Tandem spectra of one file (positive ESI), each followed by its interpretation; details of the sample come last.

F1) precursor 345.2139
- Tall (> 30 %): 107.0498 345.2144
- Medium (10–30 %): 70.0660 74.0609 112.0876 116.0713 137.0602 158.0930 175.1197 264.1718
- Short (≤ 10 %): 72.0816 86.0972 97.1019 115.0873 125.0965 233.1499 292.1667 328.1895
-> Ion C15H29N4O5+, likely [M+H]+ of C15H28N4O5; structure open. RT = 7.0 min.
Annotated peaks: 70.0660 = C4H8N+ | 72.0816 = C4H10N+ | 74.0609 = C3H8NO+ | 86.0972 = C5H12N+ | 97.1019 = C7H13+ | 107.0498 = C7H7O+ | 112.0876 = C5H10N3+ | 115.0873 = C5H11N2O+ | 116.0713 = C5H10NO2+ | 125.0965 = C8H13O+ | 137.0602 = C8H9O2+ | 158.0930 = C6H12N3O2+ | 175.1197 = C6H15N4O2+ | 233.1499 = C10H21N2O4+ | 264.1718 = C14H22N3O2+ (CH7NO3 lost) | 292.1667 = C15H22N3O3+ (2 H2O + NH3 lost) | 328.1895 = C15H26N3O5+ (NH3 lost) | 345.2144 = C15H29N4O5+ (precursor)
Candidates for C15H28N4O5 [M+H]+, with the chance of each: N=C(N)NCCCC(NC(=O)CCCCCCCC(=O)O)C(=O)O (in silico) (21%) | none of these (79%)

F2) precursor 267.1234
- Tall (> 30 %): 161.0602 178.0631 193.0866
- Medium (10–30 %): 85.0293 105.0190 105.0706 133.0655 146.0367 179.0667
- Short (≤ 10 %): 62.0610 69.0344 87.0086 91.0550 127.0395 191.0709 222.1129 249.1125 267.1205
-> Composition C14H19O5+; not identified further. RT = 7.0 min.
Annotated peaks: 69.0344 = C4H5O+ | 85.0293 = C4H5O2+ | 87.0086 = C3H3O3+ | 91.0550 = C7H7+ | 105.0190 = C3H5O4+ | 105.0706 = C8H9+ | 127.0395 = C6H7O3+ | 133.0655 = C9H9O+ | 146.0367 = C9H6O2+• | 161.0602 = C10H9O2+ | 178.0631 = C10H10O3+• | 191.0709 = C11H11O3+ (C3H8O2 lost) | 193.0866 = C11H13O3+ (C3H6O2 lost) | 249.1125 = C14H17O4+ (H2O lost)

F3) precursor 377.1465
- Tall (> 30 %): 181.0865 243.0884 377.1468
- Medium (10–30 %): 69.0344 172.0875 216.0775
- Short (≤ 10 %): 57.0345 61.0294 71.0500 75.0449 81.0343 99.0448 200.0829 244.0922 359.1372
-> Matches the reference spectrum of Riboflavin. Formula C17H20N4O6, ion [M+H]+, structure Cc1cc2nc3c(=O)[nH]c(=O)nc-3n(CC(O)C(O)C(O)CO)c2cc1C. Class: Pteridines and derivatives. RT = 7.1 min.
Annotated peaks: 57.0345 = C3H5O+ | 61.0294 = C2H5O2+ | 69.0344 = C4H5O+ | 71.0500 = C4H7O+ | 75.0449 = C3H7O2+ | 81.0343 = C5H5O+ | 99.0448 = C5H7O2+ | 172.0875 = C10H10N3+ | 200.0829 = C11H10N3O+ | 216.0775 = C11H10N3O2+ | 359.1372 = C17H19N4O5+ (H2O lost) | 377.1468 = C17H21N4O6+ (precursor)

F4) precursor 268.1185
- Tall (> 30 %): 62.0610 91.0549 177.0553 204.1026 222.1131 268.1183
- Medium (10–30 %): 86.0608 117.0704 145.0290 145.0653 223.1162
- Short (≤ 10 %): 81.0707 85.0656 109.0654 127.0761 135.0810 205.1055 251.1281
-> Ion C13H18NO5+, likely [M+H]+ of C13H17NO5; structure open. RT = 7.1 min.
Annotated peaks: 62.0610 = C2H8NO+ | 81.0707 = C6H9+ | 85.0656 = C5H9O+ | 86.0608 = C4H8NO+ | 91.0549 = C7H7+ | 109.0654 = C7H9O+ | 117.0704 = C9H9+ | 127.0761 = C7H11O2+ | 135.0810 = C9H11O+ | 145.0290 = C9H5O2+ | 145.0653 = C10H9O+ | 177.0553 = C10H9O3+ (C3H9NO2 lost) | 204.1026 = C12H14NO2+ (CH2O2 + H2O lost) | 222.1131 = C12H16NO3+ (CH2O2 lost) | 268.1183 = C13H18NO5+ (precursor)

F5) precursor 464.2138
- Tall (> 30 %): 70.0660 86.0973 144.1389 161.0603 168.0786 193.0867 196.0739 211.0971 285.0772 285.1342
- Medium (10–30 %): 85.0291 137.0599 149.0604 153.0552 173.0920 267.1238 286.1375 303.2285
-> Composition C20H34NO11+; not identified further. RT = 7.0 min.
Annotated peaks: 85.0291 = C4H5O2+ | 137.0599 = C8H9O2+ | 149.0604 = C9H9O2+ | 153.0552 = C8H9O3+ | 161.0603 = C10H9O2+ | 168.0786 = C9H12O3+• | 193.0867 = C11H13O3+ | 196.0739 = C10H12O4+• | 211.0971 = C11H15O4+ | 267.1238 = C14H19O5+ | 285.1342 = C14H21O6+

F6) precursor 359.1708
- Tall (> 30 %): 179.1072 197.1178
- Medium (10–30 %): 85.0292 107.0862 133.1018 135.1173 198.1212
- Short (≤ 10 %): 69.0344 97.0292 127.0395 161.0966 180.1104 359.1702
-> Composition C17H27O8+; not identified further. RT = 7.1 min.
Annotated peaks: 69.0344 = C4H5O+ | 85.0292 = C4H5O2+ | 97.0292 = C5H5O2+ | 107.0862 = C8H11+ | 127.0395 = C6H7O3+ | 133.1018 = C10H13+ | 135.1173 = C10H15+ | 161.0966 = C11H13O+ | 179.1072 = C11H15O2+ | 197.1178 = C11H17O3+ | 359.1702 = C17H27O8+ (precursor)

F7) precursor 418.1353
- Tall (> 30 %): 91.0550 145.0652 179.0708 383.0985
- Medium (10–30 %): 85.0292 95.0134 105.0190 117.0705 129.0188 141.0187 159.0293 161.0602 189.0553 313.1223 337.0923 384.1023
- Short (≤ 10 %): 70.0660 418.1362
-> Composition C17H24NO11+; not identified further. Class: Organooxygen compounds. RT = 7.3 min.
Annotated peaks: 85.0292 = C4H5O2+ | 91.0550 = C7H7+ | 95.0134 = C5H3O2+ | 105.0190 = C3H5O4+ | 117.0705 = C9H9+ | 129.0188 = C5H5O4+ | 141.0187 = C6H5O4+ | 145.0652 = C10H9O+ | 159.0293 = C6H7O5+ | 161.0602 = C10H9O2+ | 179.0708 = C10H11O3+ | 189.0553 = C11H9O3+ | 383.0985 = C17H19O10+ (H2O + NH3 lost) | 418.1362 = C17H24NO11+ (precursor)

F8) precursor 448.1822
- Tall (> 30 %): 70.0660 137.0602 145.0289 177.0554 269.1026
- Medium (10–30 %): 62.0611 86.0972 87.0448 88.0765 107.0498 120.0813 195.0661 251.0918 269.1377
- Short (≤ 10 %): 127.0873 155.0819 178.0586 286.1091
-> Composition C19H30NO11+; not identified further. RT = 7.1 min.
Annotated peaks: 87.0448 = C4H7O2+ | 107.0498 = C7H7O+ | 137.0602 = C8H9O2+ | 145.0289 = C9H5O2+ | 177.0554 = C10H9O3+ | 195.0661 = C10H11O4+ | 251.0918 = C13H15O5+ | 269.1026 = C13H17O6+ | 286.1091 = C16H16NO4+

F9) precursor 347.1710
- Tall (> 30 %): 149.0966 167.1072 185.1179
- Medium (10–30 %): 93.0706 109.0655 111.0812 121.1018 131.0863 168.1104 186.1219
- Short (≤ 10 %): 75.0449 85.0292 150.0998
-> Ion C16H27O8+, likely [M+H]+ of C16H26O8; structure open. RT = 7.0 min.
Annotated peaks: 75.0449 = C3H7O2+ | 85.0292 = C4H5O2+ | 93.0706 = C7H9+ | 109.0655 = C7H9O+ | 111.0812 = C7H11O+ | 121.1018 = C9H13+ | 131.0863 = C10H11+ | 149.0966 = C10H13O+ | 167.1072 = C10H15O2+ | 185.1179 = C10H17O3+

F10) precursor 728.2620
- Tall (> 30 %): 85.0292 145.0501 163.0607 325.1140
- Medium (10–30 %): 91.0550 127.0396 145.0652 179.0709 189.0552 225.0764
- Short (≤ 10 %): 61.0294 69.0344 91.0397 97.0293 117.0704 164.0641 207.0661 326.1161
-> Composition C29H46NO20+; not identified further. Class: Organooxygen compounds. RT = 7.1 min.
Annotated peaks: 61.0294 = C2H5O2+ | 69.0344 = C4H5O+ | 85.0292 = C4H5O2+ | 91.0397 = C3H7O3+ | 91.0550 = C7H7+ | 97.0293 = C5H5O2+ | 117.0704 = C9H9+ | 127.0396 = C6H7O3+ | 145.0501 = C6H9O4+ | 145.0652 = C10H9O+ | 163.0607 = C6H11O5+ | 179.0709 = C10H11O3+ | 189.0552 = C11H9O3+ | 207.0661 = C11H11O4+ | 225.0764 = C11H13O5+ | 325.1140 = C12H21O10+

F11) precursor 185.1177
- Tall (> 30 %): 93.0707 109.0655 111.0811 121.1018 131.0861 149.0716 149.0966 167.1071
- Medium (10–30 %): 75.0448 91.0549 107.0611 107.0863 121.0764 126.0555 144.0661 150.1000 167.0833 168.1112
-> Composition C10H17O3+; not identified further. RT = 7.0 min.
Annotated peaks: 75.0448 = C3H7O2+ | 91.0549 = C7H7+ (C3H10O3 lost) | 93.0707 = C7H9+ (C3H8O3 lost) | 107.0863 = C8H11+ (C2H6O3 lost) | 109.0655 = C7H9O+ (C3H8O2 lost) | 111.0811 = C7H11O+ (C3H6O2 lost) | 121.1018 = C9H13+ (CH2O2 + H2O lost) | 131.0861 = C10H11+ (3 H2O lost) | 149.0966 = C10H13O+ (2 H2O lost) | 167.1071 = C10H15O2+ (H2O lost)

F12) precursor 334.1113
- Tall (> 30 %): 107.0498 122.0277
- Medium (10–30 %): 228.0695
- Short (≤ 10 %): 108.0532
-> Ion C17H20NO4S+, likely [M+H]+ of C17H19NO4S; structure open. RT = 7.0 min.
Annotated peaks: 107.0498 = C7H7O+ | 122.0277 = C3H8NO2S+ | 228.0695 = C10H14NO3S+

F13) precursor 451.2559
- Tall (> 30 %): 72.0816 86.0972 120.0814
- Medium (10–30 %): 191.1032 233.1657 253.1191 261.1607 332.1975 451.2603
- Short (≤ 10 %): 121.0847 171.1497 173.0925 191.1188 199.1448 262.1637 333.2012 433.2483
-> Ion C22H35N4O6+, likely [M+H]+ of C22H34N4O6; structure open. RT = 7.2 min.
Annotated peaks: 72.0816 = C4H10N+ | 86.0972 = C5H12N+ | 120.0814 = C8H10N+ | 171.1497 = C9H19N2O+ | 173.0925 = C7H13N2O3+ | 191.1032 = C7H15N2O4+ | 191.1188 = C11H15N2O+ | 199.1448 = C10H19N2O2+ | 233.1657 = C14H21N2O+ | 253.1191 = C12H17N2O4+ | 261.1607 = C15H21N2O2+ | 433.2483 = C22H33N4O5+ (H2O lost) | 451.2603 = C22H35N4O6+ (precursor)
Candidates for C22H34N4O6 [M+H]+, with the chance of each: CCC(C)C(N)C(=O)NC(Cc1ccccc1)C(=O)NC(C)C(=O)NC(C(=O)O)C(C)O (in silico) (14%) | none of these (86%)

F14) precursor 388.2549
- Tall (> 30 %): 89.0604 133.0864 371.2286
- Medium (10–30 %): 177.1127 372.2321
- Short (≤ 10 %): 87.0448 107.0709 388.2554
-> Octaethylene glycol, OCCOCCOCCOCCOCCOCCOCCOCCO; C16H34O9, [M+NH4]+. No standard was run. Class: Organooxygen compounds. RT = 7.0 min.
Annotated peaks: 87.0448 = C4H7O2+ | 89.0604 = C4H9O2+ (piece *CCOCCO) | 107.0709 = C4H11O3+ (piece *OCCOCCO) | 133.0864 = C6H13O3+ (piece *CCOCCOCCO) | 177.1127 = C8H17O4+ (piece *CCOCCOCCOCCO) | 371.2286 = C16H35O9+ (NH3 lost) | 388.2554 = C16H38NO9+ (precursor)
Candidates for C16H34O9 [M+NH4]+, with the chance of each: Octaethylene glycol, OCCOCCOCCOCCOCCOCCOCCOCCO (91%) | none of these (9%)

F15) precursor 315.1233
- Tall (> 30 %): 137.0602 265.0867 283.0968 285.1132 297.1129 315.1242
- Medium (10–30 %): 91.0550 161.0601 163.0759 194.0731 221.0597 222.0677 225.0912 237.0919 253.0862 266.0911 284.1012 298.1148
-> Composition C18H19O5+; not identified further. RT = 7.0 min.
Annotated peaks: 91.0550 = C7H7+ | 137.0602 = C8H9O2+ | 161.0601 = C10H9O2+ | 163.0759 = C10H11O2+ | 194.0731 = C14H10O+• | 237.0919 = C16H13O2+ (C2H6O3 lost) | 265.0867 = C17H13O3+ (CH6O2 lost) | 285.1132 = C17H17O4+ (CH2O lost) | 297.1129 = C18H17O4+ (H2O lost) | 315.1242 = C18H19O5+ (precursor)

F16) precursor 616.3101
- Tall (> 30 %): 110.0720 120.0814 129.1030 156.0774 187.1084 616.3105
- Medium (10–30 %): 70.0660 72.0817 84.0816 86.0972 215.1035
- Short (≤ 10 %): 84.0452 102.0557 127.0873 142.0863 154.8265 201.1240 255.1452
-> Composition C29H42N7O8+; not identified further. RT = 7.0 min.
Annotated peaks: 70.0660 = C4H8N+ | 72.0817 = C4H10N+ | 84.0452 = C4H6NO+ | 84.0816 = C5H10N+ | 86.0972 = C5H12N+ | 102.0557 = C4H8NO2+ | 110.0720 = C5H8N3+ | 120.0814 = C8H10N+ | 127.0873 = C6H11N2O+ | 129.1030 = C6H13N2O+ | 142.0863 = C7H12NO2+ | 156.0774 = C6H10N3O2+ | 187.1084 = C8H15N2O3+ | 201.1240 = C9H17N2O3+ | 215.1035 = C9H15N2O4+ | 255.1452 = C10H23O7+ | 616.3105 = C29H42N7O8+ (precursor)

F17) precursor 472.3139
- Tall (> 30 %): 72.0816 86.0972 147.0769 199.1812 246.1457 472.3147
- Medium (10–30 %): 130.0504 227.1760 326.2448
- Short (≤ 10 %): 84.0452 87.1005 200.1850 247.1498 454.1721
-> Ion C22H42N5O6+, likely [M+H]+ of C22H41N5O6; structure open. RT = 7.0 min.
Annotated peaks: 72.0816 = C4H10N+ | 84.0452 = C4H6NO+ | 86.0972 = C5H12N+ | 130.0504 = C5H8NO3+ | 147.0769 = C5H11N2O3+ | 199.1812 = C11H23N2O+ | 227.1760 = C12H23N2O2+ | 246.1457 = C10H20N3O4+ | 326.2448 = C17H32N3O3+ | 472.3147 = C22H42N5O6+ (precursor)

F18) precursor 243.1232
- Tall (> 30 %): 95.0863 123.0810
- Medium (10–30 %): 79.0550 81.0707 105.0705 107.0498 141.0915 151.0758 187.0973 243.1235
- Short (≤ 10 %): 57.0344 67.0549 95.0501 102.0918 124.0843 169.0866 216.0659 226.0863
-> Composition C12H19O5+; not identified further. RT = 7.3 min.
Annotated peaks: 57.0344 = C3H5O+ | 67.0549 = C5H7+ | 79.0550 = C6H7+ | 81.0707 = C6H9+ | 95.0501 = C6H7O+ | 95.0863 = C7H11+ | 105.0705 = C8H9+ | 107.0498 = C7H7O+ | 123.0810 = C8H11O+ | 141.0915 = C8H13O2+ | 151.0758 = C9H11O2+ (C3H8O3 lost) | 169.0866 = C9H13O3+ (C3H6O2 lost) | 187.0973 = C9H15O4+ (C3H4O lost) | 243.1235 = C12H19O5+ (precursor)

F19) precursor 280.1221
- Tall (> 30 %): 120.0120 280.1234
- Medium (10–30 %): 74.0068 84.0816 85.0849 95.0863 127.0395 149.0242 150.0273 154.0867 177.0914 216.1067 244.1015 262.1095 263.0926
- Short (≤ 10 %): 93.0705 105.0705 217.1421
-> Tentative composition C11H22NO5S+. RT = 7.0 min.
Annotated peaks: 74.0068 = C2H4NS+ | 84.0816 = C5H10N+ | 93.0705 = C7H9+ | 95.0863 = C7H11+ | 105.0705 = C8H9+ | 120.0120 = C3H6NO2S+ | 127.0395 = C6H7O3+ | 149.0242 = C8H5O3+ | 154.0867 = C8H12NO2+ | 177.0914 = C11H13O2+ | 216.1067 = C10H18NO2S+ (CH2O2 + H2O lost) | 244.1015 = C11H18NO3S+ (2 H2O lost) | 280.1234 = C11H22NO5S+ (precursor)

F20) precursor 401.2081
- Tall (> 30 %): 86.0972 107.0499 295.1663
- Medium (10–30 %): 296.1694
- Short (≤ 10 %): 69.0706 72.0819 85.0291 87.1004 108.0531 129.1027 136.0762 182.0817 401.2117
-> Ion C22H29N2O5+, likely [M+H]+ of C22H28N2O5; structure open. Class: Carboxylic acids and derivatives. RT = 7.2 min.
Annotated peaks: 69.0706 = C5H9+ | 72.0819 = C4H10N+ | 85.0291 = C4H5O2+ | 86.0972 = C5H12N+ | 107.0499 = C7H7O+ | 129.1027 = C6H13N2O+ | 136.0762 = C8H10NO+ | 182.0817 = C9H12NO3+ | 295.1663 = C15H23N2O4+ | 401.2117 = C22H29N2O5+ (precursor)

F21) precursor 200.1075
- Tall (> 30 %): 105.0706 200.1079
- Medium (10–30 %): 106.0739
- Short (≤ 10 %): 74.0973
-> Composition C13H14NO+; not identified further. RT = 7.1 min.
Annotated peaks: 105.0706 = C8H9+ (C5H5NO lost) | 200.1079 = C13H14NO+ (precursor)

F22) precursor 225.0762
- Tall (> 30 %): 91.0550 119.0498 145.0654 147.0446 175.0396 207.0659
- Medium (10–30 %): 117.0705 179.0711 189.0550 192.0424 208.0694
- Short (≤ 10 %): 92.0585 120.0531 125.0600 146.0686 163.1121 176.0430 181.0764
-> [M+H]+ of C11H12O5. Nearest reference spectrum Sinapic acid, COc1cc(C=CC(=O)O)cc(OC)c1O; the fit is partial, so an isomer is as likely. Compound class: Cinnamic acids and derivatives. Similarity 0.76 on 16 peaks. RT = 7.0 min.
Annotated peaks: 91.0550 = C7H7+ | 119.0498 = C8H7O+ | 147.0446 = C9H7O2+ (C2H6O3 lost) | 175.0396 = C10H7O3+ (CH6O2 lost) | 179.0711 = C10H11O3+ (CH2O2 lost) | 192.0424 = C10H8O4+• | 207.0659 = C11H11O4+ (H2O lost)

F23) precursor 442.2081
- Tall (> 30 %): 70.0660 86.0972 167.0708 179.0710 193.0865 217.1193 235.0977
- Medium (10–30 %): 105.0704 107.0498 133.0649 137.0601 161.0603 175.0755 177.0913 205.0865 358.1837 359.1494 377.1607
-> Composition C21H32NO9+; not identified further. RT = 7.3 min.
Annotated peaks: 105.0704 = C8H9+ | 107.0498 = C7H7O+ | 133.0649 = C9H9O+ | 137.0601 = C8H9O2+ | 161.0603 = C10H9O2+ | 167.0708 = C9H11O3+ | 175.0755 = C11H11O2+ | 177.0913 = C11H13O2+ | 179.0710 = C10H11O3+ | 193.0865 = C11H13O3+ | 205.0865 = C12H13O3+ | 235.0977 = C13H15O4+ | 377.1607 = C20H25O7+ (CH7NO2 lost)

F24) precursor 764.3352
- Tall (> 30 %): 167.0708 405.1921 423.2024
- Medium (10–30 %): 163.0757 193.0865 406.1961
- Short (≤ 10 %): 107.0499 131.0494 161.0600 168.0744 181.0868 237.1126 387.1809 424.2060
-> Ion C34H54NO18+, likely [M+NH4]+ of C34H50O18; structure open. Class: Lignan glycosides. RT = 7.2 min.
Annotated peaks: 107.0499 = C7H7O+ | 131.0494 = C9H7O+ | 161.0600 = C10H9O2+ | 163.0757 = C10H11O2+ | 167.0708 = C9H11O3+ | 181.0868 = C10H13O3+ | 193.0865 = C11H13O3+ | 237.1126 = C13H17O4+ | 405.1921 = C22H29O7+ | 423.2024 = C22H31O8+

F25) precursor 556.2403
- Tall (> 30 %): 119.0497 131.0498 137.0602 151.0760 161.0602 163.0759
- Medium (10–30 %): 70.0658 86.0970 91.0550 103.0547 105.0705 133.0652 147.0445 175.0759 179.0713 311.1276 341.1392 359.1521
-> Composition C26H38NO12+; not identified further. RT = 7.0 min.
Annotated peaks: 91.0550 = C7H7+ | 103.0547 = C8H7+ | 105.0705 = C8H9+ | 119.0497 = C8H7O+ | 131.0498 = C9H7O+ | 133.0652 = C9H9O+ | 137.0602 = C8H9O2+ | 147.0445 = C9H7O2+ | 151.0760 = C9H11O2+ | 161.0602 = C10H9O2+ | 163.0759 = C10H11O2+ | 175.0759 = C11H11O2+ | 179.0713 = C10H11O3+

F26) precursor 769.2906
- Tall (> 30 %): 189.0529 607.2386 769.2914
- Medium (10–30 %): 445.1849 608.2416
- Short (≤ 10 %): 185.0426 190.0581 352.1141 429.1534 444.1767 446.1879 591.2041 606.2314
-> Ion C34H50NaO18+, likely [M+Na]+ of C34H50O18; structure open. Class: Lignan glycosides. RT = 7.2 min.
Annotated peaks: 185.0426 = C6H10NaO5+ | 189.0529 = C9H10NaO3+ | 429.1534 = C21H26NaO8+ | 444.1767 = C22H29NaO8+• | 445.1849 = C22H30NaO8+ | 607.2386 = C28H40NaO13+ | 769.2914 = C34H50NaO18+ (precursor)
Candidates for C34H50O18 [M+Na]+, with the chance of each: COc1cc(CC(CO)C(CO)Cc2cc(OC)c(OC3OC(CO)C(O)C(O)C3O)c(OC)c2)cc(OC)c1OC1OC(CO)C(O)C(O)C1O (in silico) (22%) | none of these (78%)

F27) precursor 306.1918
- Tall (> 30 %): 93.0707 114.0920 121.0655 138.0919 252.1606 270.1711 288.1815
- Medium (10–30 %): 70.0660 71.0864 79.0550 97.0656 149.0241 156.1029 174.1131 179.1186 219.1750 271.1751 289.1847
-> Ion C14H28NO6+, likely [M+H]+ of C14H27NO6; structure open. RT = 7.0 min.
Annotated peaks: 70.0660 = C4H8N+ | 71.0864 = C5H11+ | 79.0550 = C6H7+ | 93.0707 = C7H9+ | 97.0656 = C6H9O+ | 114.0920 = C6H12NO+ | 121.0655 = C8H9O+ | 138.0919 = C8H12NO+ | 149.0241 = C8H5O3+ | 156.1029 = C8H14NO2+ | 174.1131 = C8H16NO3+ | 252.1606 = C14H22NO3+ (3 H2O lost) | 270.1711 = C14H24NO4+ (2 H2O lost) | 288.1815 = C14H26NO5+ (H2O lost)

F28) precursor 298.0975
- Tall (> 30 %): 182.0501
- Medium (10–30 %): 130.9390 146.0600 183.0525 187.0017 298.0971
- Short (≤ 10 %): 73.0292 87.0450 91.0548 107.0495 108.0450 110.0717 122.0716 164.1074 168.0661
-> Ion C11H16N5O3S+, likely [M+H]+ of C11H15N5O3S; structure open. RT = 7.3 min.
Annotated peaks: 73.0292 = C3H5O2+ | 87.0450 = C4H7O2+ | 91.0548 = C7H7+ | 107.0495 = C7H7O+ | 108.0450 = C6H6NO+ | 110.0717 = C5H8N3+ | 122.0716 = C6H8N3+ | 146.0600 = C9H8NO+ | 168.0661 = C8H10NO3+ | 182.0501 = C6H8N5S+ | 298.0971 = C11H16N5O3S+ (precursor)
Candidates for C11H15N5O3S [M+H]+, with the chance of each: CSc1nc(N)c2ncn(C3CC(O)C(CO)O3)c2n1 (7%) | CSc1nc(N)nc2c1ncn2C1CC(O)C(CO)O1 (4%) | CSc1nc2c(N)ncnc2n1C1CC(O)C(CO)O1 (4%) | none of these (85%)

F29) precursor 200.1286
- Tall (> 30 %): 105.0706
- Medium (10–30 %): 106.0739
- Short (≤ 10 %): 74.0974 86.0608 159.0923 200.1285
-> Composition C10H18NO3+; not identified further. RT = 7.1 min.
Annotated peaks: 74.0974 = C4H12N+ | 86.0608 = C4H8NO+ | 105.0706 = C8H9+ (C2H9NO3 lost) | 200.1285 = C10H18NO3+ (precursor)

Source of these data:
Sample origin: Cyrtopodium glutiniferum
Mass spectrometer: Q Exactive Plus
Preparation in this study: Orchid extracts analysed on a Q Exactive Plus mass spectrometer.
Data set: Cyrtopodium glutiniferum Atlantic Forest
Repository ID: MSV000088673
